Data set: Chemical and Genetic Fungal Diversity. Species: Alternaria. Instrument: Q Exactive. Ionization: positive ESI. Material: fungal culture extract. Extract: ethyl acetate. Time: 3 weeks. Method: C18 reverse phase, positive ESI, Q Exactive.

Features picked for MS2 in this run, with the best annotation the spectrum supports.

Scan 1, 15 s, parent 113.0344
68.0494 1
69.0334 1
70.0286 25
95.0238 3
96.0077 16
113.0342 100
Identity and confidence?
Ion formula C4H5N2O2+; adduct and structure open. Class: Diazines.
Annotated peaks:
  m/z 70.0286 C3H4NO+ (HNCO lost)
  m/z 95.0238 C4H3N2O+ (H2O lost)
  m/z 96.0077 C4H2NO2+ (NH3 lost)
  m/z 113.0342 precursor

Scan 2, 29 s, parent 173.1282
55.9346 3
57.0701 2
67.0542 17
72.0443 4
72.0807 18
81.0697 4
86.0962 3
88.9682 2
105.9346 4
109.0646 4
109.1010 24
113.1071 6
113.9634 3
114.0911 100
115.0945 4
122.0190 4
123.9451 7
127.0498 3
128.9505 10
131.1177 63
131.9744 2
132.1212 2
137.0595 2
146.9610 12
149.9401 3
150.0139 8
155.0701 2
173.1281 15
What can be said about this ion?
Likely formula C8H16N2O2 ([M+H]+, ion C8H17N2O2+). Class: Carboxylic acids and derivatives.
Possible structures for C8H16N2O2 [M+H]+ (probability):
  N-(4-acetamidobutyl)acetamide, CC(=O)NCCCCNC(C)=O (0.30)
  none of these (0.70)
Annotated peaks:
  m/z 67.0542 C5H7+
  m/z 72.0807 C4H10N+
  m/z 81.0697 C6H9+ (C2H8N2O2 lost)
  m/z 113.1071 C6H13N2+ (C2H4O2 lost)
  m/z 114.0911 C6H12NO+ (C2H5NO lost)
  m/z 131.1177 C6H15N2O+ (C2H2O lost)
  m/z 173.1281 precursor

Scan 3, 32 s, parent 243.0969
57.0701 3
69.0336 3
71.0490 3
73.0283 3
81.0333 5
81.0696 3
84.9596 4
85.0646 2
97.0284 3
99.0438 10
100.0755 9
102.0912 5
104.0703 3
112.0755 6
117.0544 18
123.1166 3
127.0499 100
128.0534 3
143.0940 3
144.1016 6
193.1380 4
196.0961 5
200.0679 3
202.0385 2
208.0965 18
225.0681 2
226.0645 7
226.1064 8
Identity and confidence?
Tentative: Thymidine (C10H14N2O5, [M+H]+), Cc1cn(C2CC(O)C(CO)O2)c(=O)nc1O, or a close isomer.
Annotated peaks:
  m/z 69.0336 C4H5O+
  m/z 71.0490 C4H7O+
  m/z 73.0283 C3H5O2+
  m/z 81.0333 C5H5O+
  m/z 99.0438 C5H7O2+
  m/z 117.0544 C5H9O3+
  m/z 127.0499 C5H7N2O2+

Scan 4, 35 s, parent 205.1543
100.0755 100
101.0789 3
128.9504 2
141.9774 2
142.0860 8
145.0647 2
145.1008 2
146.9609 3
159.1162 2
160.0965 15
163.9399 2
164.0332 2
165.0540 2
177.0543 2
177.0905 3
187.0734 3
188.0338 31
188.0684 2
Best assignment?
Ion formula C9H21N2O3+; adduct and structure open.
Annotated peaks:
  m/z 100.0755 C5H10NO+
  m/z 142.0860 C7H12NO2+ (C2H9NO lost)
  m/z 160.0965 C7H14NO3+ (C2H7N lost)

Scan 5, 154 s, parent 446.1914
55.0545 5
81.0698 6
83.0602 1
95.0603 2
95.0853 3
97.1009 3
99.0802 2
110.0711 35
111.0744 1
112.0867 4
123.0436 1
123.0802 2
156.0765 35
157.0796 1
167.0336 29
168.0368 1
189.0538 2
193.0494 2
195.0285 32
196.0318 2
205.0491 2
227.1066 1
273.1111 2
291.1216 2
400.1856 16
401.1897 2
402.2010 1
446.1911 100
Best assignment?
Likely formula C22H27N3O7 ([M+H]+, ion C22H28N3O7+).
Annotated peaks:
  m/z 55.0545 C4H7+
  m/z 81.0698 C6H9+
  m/z 95.0603 C5H7N2+
  m/z 95.0853 C7H11+
  m/z 97.1009 C7H13+
  m/z 99.0802 C6H11O+
  m/z 110.0711 C5H8N3+
  m/z 112.0867 C5H10N3+
  m/z 123.0802 C8H11O+
  m/z 156.0765 C6H10N3O2+
  m/z 167.0336 C8H7O4+
  m/z 189.0538 C11H9O3+
  m/z 193.0494 C10H9O4+
  m/z 195.0285 C9H7O5+
  m/z 205.0491 C11H9O4+
  m/z 273.1111 C16H17O4+
  m/z 291.1216 C16H19O5+
  m/z 400.1856 C21H26N3O5+ (CH2O2 lost)
  m/z 402.2010 C21H28N3O5+ (CO2 lost)
  m/z 446.1911 precursor

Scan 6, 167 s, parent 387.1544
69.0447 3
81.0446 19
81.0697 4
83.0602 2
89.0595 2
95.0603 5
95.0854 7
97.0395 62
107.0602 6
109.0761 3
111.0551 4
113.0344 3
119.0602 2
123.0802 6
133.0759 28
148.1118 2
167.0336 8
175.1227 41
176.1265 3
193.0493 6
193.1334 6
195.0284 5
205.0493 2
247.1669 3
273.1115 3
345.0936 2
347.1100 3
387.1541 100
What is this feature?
Formula C20H22N2O6 ([M+H]+), rings plus double bonds: 11. No structure assigned.
Annotated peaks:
  m/z 69.0447 C3H5N2+
  m/z 81.0446 C4H5N2+
  m/z 81.0697 C6H9+
  m/z 95.0603 C5H7N2+
  m/z 95.0854 C7H11+
  m/z 97.0395 C4H5N2O+
  m/z 107.0602 C6H7N2+
  m/z 109.0761 C6H9N2+
  m/z 111.0551 C5H7N2O+
  m/z 113.0344 C4H5N2O2+
  m/z 123.0802 C8H11O+
  m/z 133.0759 C8H9N2+
  m/z 167.0336 C8H7O4+
  m/z 175.1227 C11H15N2+
  m/z 193.0493 C10H9O4+
  m/z 193.1334 C11H17N2O+
  m/z 195.0284 C9H7O5+
  m/z 273.1115 C16H17O4+
  m/z 387.1541 precursor

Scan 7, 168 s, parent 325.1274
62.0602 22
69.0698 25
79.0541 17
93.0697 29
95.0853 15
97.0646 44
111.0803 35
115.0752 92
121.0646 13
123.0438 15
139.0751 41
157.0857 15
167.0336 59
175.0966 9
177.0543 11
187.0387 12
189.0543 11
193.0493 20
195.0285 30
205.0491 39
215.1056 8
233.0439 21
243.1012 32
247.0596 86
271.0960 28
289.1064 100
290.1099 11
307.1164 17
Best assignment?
Likely formula C16H20O7 ([M+H]+, ion C16H21O7+).
Annotated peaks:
  m/z 69.0698 C5H9+
  m/z 79.0541 C6H7+
  m/z 93.0697 C7H9+
  m/z 95.0853 C7H11+
  m/z 97.0646 C6H9O+
  m/z 111.0803 C7H11O+
  m/z 115.0752 C6H11O2+
  m/z 121.0646 C8H9O+
  m/z 123.0438 C7H7O2+
  m/z 139.0751 C8H11O2+
  m/z 157.0857 C8H13O3+
  m/z 167.0336 C8H7O4+
  m/z 175.0966 C8H15O4+
  m/z 177.0543 C10H9O3+
  m/z 189.0543 C11H9O3+
  m/z 193.0493 C10H9O4+
  m/z 195.0285 C9H7O5+
  m/z 205.0491 C11H9O4+
  m/z 215.1056 C14H15O2+
  m/z 243.1012 C15H15O3+ (CH6O4 lost)
  m/z 247.0596 C13H11O5+ (C3H10O2 lost)
  m/z 271.0960 C16H15O4+ (3 H2O lost)
  m/z 289.1064 C16H17O5+ (2 H2O lost)
  m/z 307.1164 C16H19O6+ (H2O lost)

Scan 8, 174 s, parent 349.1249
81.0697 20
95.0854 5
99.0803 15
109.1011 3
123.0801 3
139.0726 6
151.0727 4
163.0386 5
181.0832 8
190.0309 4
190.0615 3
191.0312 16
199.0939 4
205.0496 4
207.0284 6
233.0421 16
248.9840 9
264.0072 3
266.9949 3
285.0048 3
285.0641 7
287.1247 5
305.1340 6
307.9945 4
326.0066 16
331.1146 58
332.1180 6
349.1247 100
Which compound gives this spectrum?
Likely formula C16H22O7 ([M+Na]+, ion C16H22NaO7+).
Annotated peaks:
  m/z 81.0697 C6H9+
  m/z 95.0854 C7H11+
  m/z 99.0803 C6H11O+
  m/z 109.1011 C8H13+
  m/z 123.0801 C8H11O+
  m/z 139.0726 C6H12NaO2+
  m/z 151.0727 C7H12NaO2+
  m/z 163.0386 C9H7O3+
  m/z 181.0832 C8H14NaO3+
  m/z 191.0312 C8H8NaO4+
  m/z 199.0939 C8H16NaO4+
  m/z 205.0496 C11H9O4+
  m/z 207.0284 C10H7O5+
  m/z 233.0421 C10H10NaO5+
  m/z 287.1247 C15H20NaO4+ (CH2O3 lost)
  m/z 331.1146 C16H20NaO6+ (H2O lost)
  m/z 349.1247 precursor

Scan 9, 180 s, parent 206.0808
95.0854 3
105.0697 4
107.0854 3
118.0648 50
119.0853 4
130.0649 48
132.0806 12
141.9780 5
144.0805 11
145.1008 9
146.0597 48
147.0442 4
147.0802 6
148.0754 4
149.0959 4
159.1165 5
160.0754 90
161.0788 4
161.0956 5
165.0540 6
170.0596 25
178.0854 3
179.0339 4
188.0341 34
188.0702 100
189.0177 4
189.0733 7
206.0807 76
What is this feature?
Formula C11H11NO3, ion [M+H]+. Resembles Indolelactic acid (O=C(O)C(O)Cc1c[nH]c2ccccc12) but not peak for peak; possibly an isomer.
Annotated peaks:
  m/z 118.0648 C8H8N+ (C3H4O3 lost)
  m/z 130.0649 C9H8N+ (C2H4O3 lost)
  m/z 132.0806 C9H10N+ (C2H2O3 lost)
  m/z 144.0805 C10H10N+ (CH2O3 lost)
  m/z 146.0597 C9H8NO+ (C2H4O2 lost)
  m/z 160.0754 C10H10NO+ (CH2O2 lost)
  m/z 170.0596 C11H8NO+ (2 H2O lost)
  m/z 188.0702 C11H10NO2+ (H2O lost)
  m/z 206.0807 precursor

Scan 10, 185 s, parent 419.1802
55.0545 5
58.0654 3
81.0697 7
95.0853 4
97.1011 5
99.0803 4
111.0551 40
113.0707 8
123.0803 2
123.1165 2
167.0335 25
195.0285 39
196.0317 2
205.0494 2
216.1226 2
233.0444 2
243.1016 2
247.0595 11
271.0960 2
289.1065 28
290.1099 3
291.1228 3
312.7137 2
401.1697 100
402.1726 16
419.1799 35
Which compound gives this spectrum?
Likely formula C21H26N2O7 ([M+H]+, ion C21H27N2O7+).
Annotated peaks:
  m/z 55.0545 C4H7+
  m/z 81.0697 C6H9+
  m/z 97.1011 C7H13+
  m/z 99.0803 C6H11O+
  m/z 111.0551 C5H7N2O+
  m/z 113.0707 C5H9N2O+
  m/z 167.0335 C8H7O4+
  m/z 195.0285 C9H7O5+
  m/z 247.0595 C13H11O5+
  m/z 289.1065 C16H17O5+
  m/z 401.1697 C21H25N2O6+ (H2O lost)
  m/z 419.1799 precursor

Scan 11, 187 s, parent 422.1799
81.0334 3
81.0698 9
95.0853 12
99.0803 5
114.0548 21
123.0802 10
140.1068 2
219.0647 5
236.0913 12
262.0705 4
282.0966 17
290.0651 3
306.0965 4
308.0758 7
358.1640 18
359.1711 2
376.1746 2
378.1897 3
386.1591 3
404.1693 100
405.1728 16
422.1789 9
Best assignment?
Likely formula C21H27NO8 ([M+H]+, ion C21H28NO8+).
Annotated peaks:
  m/z 81.0698 C6H9+
  m/z 95.0853 C7H11+
  m/z 99.0803 C6H11O+
  m/z 114.0548 C5H8NO2+
  m/z 123.0802 C8H11O+
  m/z 219.0647 C12H11O4+
  m/z 236.0913 C12H14NO4+
  m/z 262.0705 C13H12NO5+
  m/z 282.0966 C13H16NO6+
  m/z 306.0965 C15H16NO6+
  m/z 308.0758 C14H14NO7+
  m/z 358.1640 C20H24NO5+ (CH2O2 + H2O lost)
  m/z 404.1693 C21H26NO7+ (H2O lost)
  m/z 422.1789 precursor

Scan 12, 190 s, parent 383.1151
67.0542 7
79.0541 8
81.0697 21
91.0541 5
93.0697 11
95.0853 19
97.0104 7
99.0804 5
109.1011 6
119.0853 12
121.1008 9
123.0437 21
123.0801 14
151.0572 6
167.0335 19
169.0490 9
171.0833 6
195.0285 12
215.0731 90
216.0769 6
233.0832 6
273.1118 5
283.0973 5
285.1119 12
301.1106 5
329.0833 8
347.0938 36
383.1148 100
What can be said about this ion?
Likely formula C18H22O7S ([M+H]+, ion C18H23O7S+).
Possible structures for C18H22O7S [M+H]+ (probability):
  CC1CCCC(SCC(=O)O)CC(=O)c2c(O)cc(O)cc2CC(=O)O1 (in silico) (0.09)
  CC1CC(C)OC(=O)c2c(O)cc(O)cc2CSCC(=O)C(=O)C(O)C1 (0.04)
  none of these (0.87)
Annotated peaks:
  m/z 67.0542 C5H7+
  m/z 79.0541 C6H7+
  m/z 81.0697 C6H9+
  m/z 91.0541 C7H7+
  m/z 93.0697 C7H9+
  m/z 95.0853 C7H11+
  m/z 97.0104 C5H5S+
  m/z 99.0804 C6H11O+
  m/z 109.1011 C8H13+
  m/z 119.0853 C9H11+
  m/z 123.0437 C7H7O2+
  m/z 123.0801 C8H11O+
  m/z 151.0572 C9H11S+
  m/z 167.0335 C8H7O4+
  m/z 169.0490 C8H9O4+
  m/z 171.0833 C9H15OS+
  m/z 195.0285 C9H7O5+
  m/z 215.0731 C10H15O3S+
  m/z 233.0832 C10H17O4S+
  m/z 273.1118 C16H17O4+
  m/z 285.1119 C17H17O4+ (CH6O3S lost)
  m/z 301.1106 C14H21O5S+ (C4H2O2 lost)
  m/z 329.0833 C18H17O4S+ (3 H2O lost)
  m/z 347.0938 C18H19O5S+ (2 H2O lost)
  m/z 383.1148 precursor

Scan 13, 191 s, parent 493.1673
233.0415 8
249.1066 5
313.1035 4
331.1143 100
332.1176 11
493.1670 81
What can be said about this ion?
Likely formula C22H30O11 ([M+Na]+, ion C22H30NaO11+).
Annotated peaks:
  m/z 233.0415 C10H10NaO5+
  m/z 313.1035 C16H18NaO5+
  m/z 331.1143 C16H20NaO6+
  m/z 493.1670 precursor

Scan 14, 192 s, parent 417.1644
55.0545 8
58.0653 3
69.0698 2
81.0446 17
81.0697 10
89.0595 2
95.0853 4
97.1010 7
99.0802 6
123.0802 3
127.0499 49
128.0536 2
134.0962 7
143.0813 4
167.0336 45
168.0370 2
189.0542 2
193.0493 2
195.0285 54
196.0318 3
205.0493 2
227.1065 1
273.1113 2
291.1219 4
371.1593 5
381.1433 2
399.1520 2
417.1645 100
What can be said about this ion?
Likely formula C21H24N2O7 ([M+H]+, ion C21H25N2O7+).
Annotated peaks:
  m/z 55.0545 C4H7+
  m/z 58.0653 C3H8N+
  m/z 81.0446 C4H5N2+
  m/z 81.0697 C6H9+
  m/z 95.0853 C7H11+
  m/z 97.1010 C7H13+
  m/z 99.0802 C6H11O+
  m/z 123.0802 C8H11O+
  m/z 127.0499 C5H7N2O2+
  m/z 134.0962 C9H12N+
  m/z 143.0813 C6H11N2O2+
  m/z 167.0336 C8H7O4+
  m/z 189.0542 C11H9O3+
  m/z 193.0493 C10H9O4+
  m/z 195.0285 C9H7O5+
  m/z 273.1113 C16H17O4+
  m/z 291.1219 C16H19O5+
  m/z 371.1593 C20H23N2O5+ (CH2O2 lost)
  m/z 417.1645 precursor

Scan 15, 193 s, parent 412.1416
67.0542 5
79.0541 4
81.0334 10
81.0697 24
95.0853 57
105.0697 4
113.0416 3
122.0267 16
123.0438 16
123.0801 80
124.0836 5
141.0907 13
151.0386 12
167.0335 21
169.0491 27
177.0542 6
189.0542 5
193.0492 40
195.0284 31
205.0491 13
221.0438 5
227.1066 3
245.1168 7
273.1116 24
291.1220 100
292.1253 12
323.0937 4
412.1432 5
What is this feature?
Likely formula C19H25NO7S ([M+H]+, ion C19H26NO7S+). Class: Macrolides and analogues.
Possible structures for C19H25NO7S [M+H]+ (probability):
  CC1CCCC(SCC(N)C(=O)O)CC(=O)c2c(O)cc(O)cc2CC(=O)O1 (in silico) (0.22)
  none of these (0.78)
Annotated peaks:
  m/z 67.0542 C5H7+
  m/z 81.0334 C5H5O+
  m/z 81.0697 C6H9+
  m/z 95.0853 C7H11+
  m/z 105.0697 C8H9+
  m/z 122.0267 C3H8NO2S+
  m/z 123.0438 C7H7O2+
  m/z 123.0801 C8H11O+
  m/z 141.0907 C8H13O2+
  m/z 151.0386 C8H7O3+
  m/z 167.0335 C8H7O4+
  m/z 169.0491 C8H9O4+
  m/z 177.0542 C10H9O3+
  m/z 189.0542 C11H9O3+
  m/z 193.0492 C10H9O4+
  m/z 195.0284 C9H7O5+
  m/z 205.0491 C11H9O4+
  m/z 221.0438 C11H9O5+
  m/z 245.1168 C15H17O3+
  m/z 273.1116 C16H17O4+
  m/z 291.1220 C16H19O5+
  m/z 412.1432 precursor

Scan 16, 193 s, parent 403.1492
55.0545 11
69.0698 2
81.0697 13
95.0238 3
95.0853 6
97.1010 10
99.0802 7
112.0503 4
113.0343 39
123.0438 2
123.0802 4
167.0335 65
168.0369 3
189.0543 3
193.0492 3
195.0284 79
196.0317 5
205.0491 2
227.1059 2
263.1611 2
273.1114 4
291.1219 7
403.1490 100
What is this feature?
Likely formula C20H22N2O7 ([M+H]+, ion C20H23N2O7+).
Annotated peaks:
  m/z 55.0545 C4H7+
  m/z 81.0697 C6H9+
  m/z 95.0238 C4H3N2O+
  m/z 95.0853 C7H11+
  m/z 97.1010 C7H13+
  m/z 99.0802 C6H11O+
  m/z 113.0343 C4H5N2O2+
  m/z 123.0802 C8H11O+
  m/z 167.0335 C8H7O4+
  m/z 193.0492 C10H9O4+
  m/z 195.0284 C9H7O5+
  m/z 273.1114 C16H17O4+
  m/z 291.1219 C16H19O5+
  m/z 403.1490 precursor

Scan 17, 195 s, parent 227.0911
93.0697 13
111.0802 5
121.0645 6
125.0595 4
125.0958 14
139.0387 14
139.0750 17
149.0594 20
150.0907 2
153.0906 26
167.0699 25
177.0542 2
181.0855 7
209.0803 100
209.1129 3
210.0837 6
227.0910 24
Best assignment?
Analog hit: 3-(4-methoxy-6-oxopyran-2-yl)butanoic acid | COc1cc(C(C)CC(=O)O)oc(=O)c1 | [M+H]+ | delta +14.0157 | +CH2. Likely C11H14O5, observed as [M+H]+. Reads as one more CH2 (methylated form or homolog). The link is tentative.
Annotated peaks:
  m/z 93.0697 C7H9+
  m/z 111.0802 C7H11O+
  m/z 121.0645 C8H9O+
  m/z 125.0595 C7H9O2+
  m/z 125.0958 C8H13O+
  m/z 139.0387 C7H7O3+ (C4H8O2 lost)
  m/z 139.0750 C8H11O2+ (C3H4O3 lost)
  m/z 149.0594 C9H9O2+ (C2H6O3 lost)
  m/z 153.0906 C9H13O2+ (C2H2O3 lost)
  m/z 167.0699 C9H11O3+ (C2H4O2 lost)
  m/z 181.0855 C10H13O3+ (CH2O2 lost)
  m/z 209.0803 C11H13O4+ (H2O lost)
  m/z 227.0910 precursor

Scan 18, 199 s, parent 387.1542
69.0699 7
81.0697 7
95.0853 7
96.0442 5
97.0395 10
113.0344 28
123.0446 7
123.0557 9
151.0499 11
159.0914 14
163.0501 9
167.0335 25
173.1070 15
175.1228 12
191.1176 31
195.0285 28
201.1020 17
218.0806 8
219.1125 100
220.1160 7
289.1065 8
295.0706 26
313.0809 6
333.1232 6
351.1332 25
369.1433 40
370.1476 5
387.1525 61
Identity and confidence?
Likely formula C20H22N2O6 ([M+H]+, ion C20H23N2O6+).
Annotated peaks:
  m/z 69.0699 C5H9+
  m/z 81.0697 C6H9+
  m/z 95.0853 C7H11+
  m/z 96.0442 C5H6NO+
  m/z 97.0395 C4H5N2O+
  m/z 113.0344 C4H5N2O2+
  m/z 123.0446 C7H7O2+
  m/z 123.0557 C6H7N2O+
  m/z 151.0499 C7H7N2O2+
  m/z 159.0914 C10H11N2+
  m/z 163.0501 C8H7N2O2+
  m/z 167.0335 C8H7O4+
  m/z 173.1070 C11H13N2+
  m/z 175.1228 C11H15N2+
  m/z 191.1176 C11H15N2O+
  m/z 195.0285 C9H7O5+
  m/z 201.1020 C12H13N2O+
  m/z 218.0806 C12H12NO3+
  m/z 219.1125 C12H15N2O2+
  m/z 289.1065 C16H17O5+ (C4H6N2O lost)
  m/z 313.0809 C16H13N2O5+ (C4H10O lost)
  m/z 333.1232 C20H17N2O3+ (3 H2O lost)
  m/z 351.1332 C20H19N2O4+ (2 H2O lost)
  m/z 369.1433 C20H21N2O5+ (H2O lost)
  m/z 387.1525 precursor

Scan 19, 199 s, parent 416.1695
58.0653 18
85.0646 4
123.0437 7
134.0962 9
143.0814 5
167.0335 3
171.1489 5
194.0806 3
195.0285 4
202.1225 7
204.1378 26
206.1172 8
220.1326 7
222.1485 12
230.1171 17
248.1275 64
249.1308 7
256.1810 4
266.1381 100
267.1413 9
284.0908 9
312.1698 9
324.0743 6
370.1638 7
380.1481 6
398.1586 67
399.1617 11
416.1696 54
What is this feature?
Likely formula C22H25NO7 ([M+H]+, ion C22H26NO7+).
Annotated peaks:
  m/z 58.0653 C3H8N+
  m/z 123.0437 C7H7O2+
  m/z 134.0962 C9H12N+
  m/z 202.1225 C13H16NO+
  m/z 204.1378 C13H18NO+
  m/z 206.1172 C12H16NO2+
  m/z 220.1326 C13H18NO2+
  m/z 222.1485 C13H20NO2+
  m/z 230.1171 C14H16NO2+
  m/z 248.1275 C14H18NO3+
  m/z 266.1381 C14H20NO4+
  m/z 284.0908 C16H14NO4+
  m/z 370.1638 C21H24NO5+ (CH2O2 lost)
  m/z 380.1481 C22H22NO5+ (2 H2O lost)
  m/z 398.1586 C22H24NO6+ (H2O lost)
  m/z 416.1696 precursor

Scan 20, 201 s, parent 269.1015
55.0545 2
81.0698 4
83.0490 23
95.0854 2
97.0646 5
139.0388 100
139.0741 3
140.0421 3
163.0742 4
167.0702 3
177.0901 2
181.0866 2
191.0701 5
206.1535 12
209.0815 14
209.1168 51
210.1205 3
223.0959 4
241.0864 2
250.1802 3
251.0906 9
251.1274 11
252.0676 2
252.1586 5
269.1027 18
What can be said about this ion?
Likely formula C13H16O6 ([M+H]+, ion C13H17O6+).
Annotated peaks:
  m/z 83.0490 C5H7O+
  m/z 97.0646 C6H9O+
  m/z 139.0388 C7H7O3+
  m/z 191.0701 C11H11O3+ (C2H6O3 lost)
  m/z 223.0959 C12H15O4+ (CH2O2 lost)
  m/z 251.0906 C13H15O5+ (H2O lost)
  m/z 269.1027 precursor

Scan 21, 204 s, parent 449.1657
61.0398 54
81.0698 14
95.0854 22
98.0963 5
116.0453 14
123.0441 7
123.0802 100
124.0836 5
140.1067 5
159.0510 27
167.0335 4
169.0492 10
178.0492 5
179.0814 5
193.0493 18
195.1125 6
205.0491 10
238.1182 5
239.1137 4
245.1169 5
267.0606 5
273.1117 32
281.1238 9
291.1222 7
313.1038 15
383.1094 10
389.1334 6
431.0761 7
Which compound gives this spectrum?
Likely formula C20H24N4O8 ([M+H]+, ion C20H25N4O8+).
Annotated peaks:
  m/z 81.0698 C6H9+
  m/z 95.0854 C7H11+
  m/z 98.0963 C6H12N+
  m/z 116.0453 C3H6N3O2+
  m/z 123.0441 C7H7O2+
  m/z 123.0802 C8H11O+
  m/z 140.1067 C8H14NO+
  m/z 159.0510 C4H7N4O3+
  m/z 169.0492 C8H9O4+
  m/z 178.0492 C9H8NO3+
  m/z 179.0814 C9H11N2O2+
  m/z 193.0493 C10H9O4+
  m/z 195.1125 C10H15N2O2+
  m/z 205.0491 C11H9O4+
  m/z 238.1182 C11H16N3O3+
  m/z 239.1137 C10H15N4O3+
  m/z 245.1169 C15H17O3+
  m/z 267.0606 C11H11N2O6+
  m/z 273.1117 C16H17O4+
  m/z 281.1238 C12H17N4O4+
  m/z 291.1222 C16H19O5+
  m/z 389.1334 C19H21N2O7+ (CH4N2O lost)

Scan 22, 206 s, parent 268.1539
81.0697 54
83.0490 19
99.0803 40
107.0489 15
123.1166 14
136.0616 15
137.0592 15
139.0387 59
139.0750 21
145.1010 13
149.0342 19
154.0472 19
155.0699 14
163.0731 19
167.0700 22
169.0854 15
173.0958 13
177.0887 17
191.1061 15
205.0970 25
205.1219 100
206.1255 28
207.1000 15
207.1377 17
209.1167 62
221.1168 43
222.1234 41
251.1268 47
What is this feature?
Likely formula C14H18O4 ([M+NH4]+, ion C14H22NO4+).
Annotated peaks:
  m/z 81.0697 C6H9+
  m/z 83.0490 C5H7O+
  m/z 99.0803 C6H11O+
  m/z 107.0489 C7H7O+
  m/z 123.1166 C9H15+
  m/z 137.0592 C8H9O2+
  m/z 139.0387 C7H7O3+
  m/z 139.0750 C8H11O2+
  m/z 145.1010 C11H13+
  m/z 155.0699 C8H11O3+
  m/z 167.0700 C9H11O3+
  m/z 169.0854 C9H13O3+ (C5H9NO lost)
  m/z 173.0958 C12H13O+ (C2H9NO3 lost)
  m/z 191.1061 C12H15O2+ (C2H7NO2 lost)
  m/z 205.1219 C13H17O2+ (CH5NO2 lost)
  m/z 207.1377 C13H19O2+ (CH3NO2 lost)
  m/z 209.1167 C12H17O3+ (C2H5NO lost)
  m/z 221.1168 C13H17O3+ (CH5NO lost)
  m/z 251.1268 C14H19O4+ (NH3 lost)
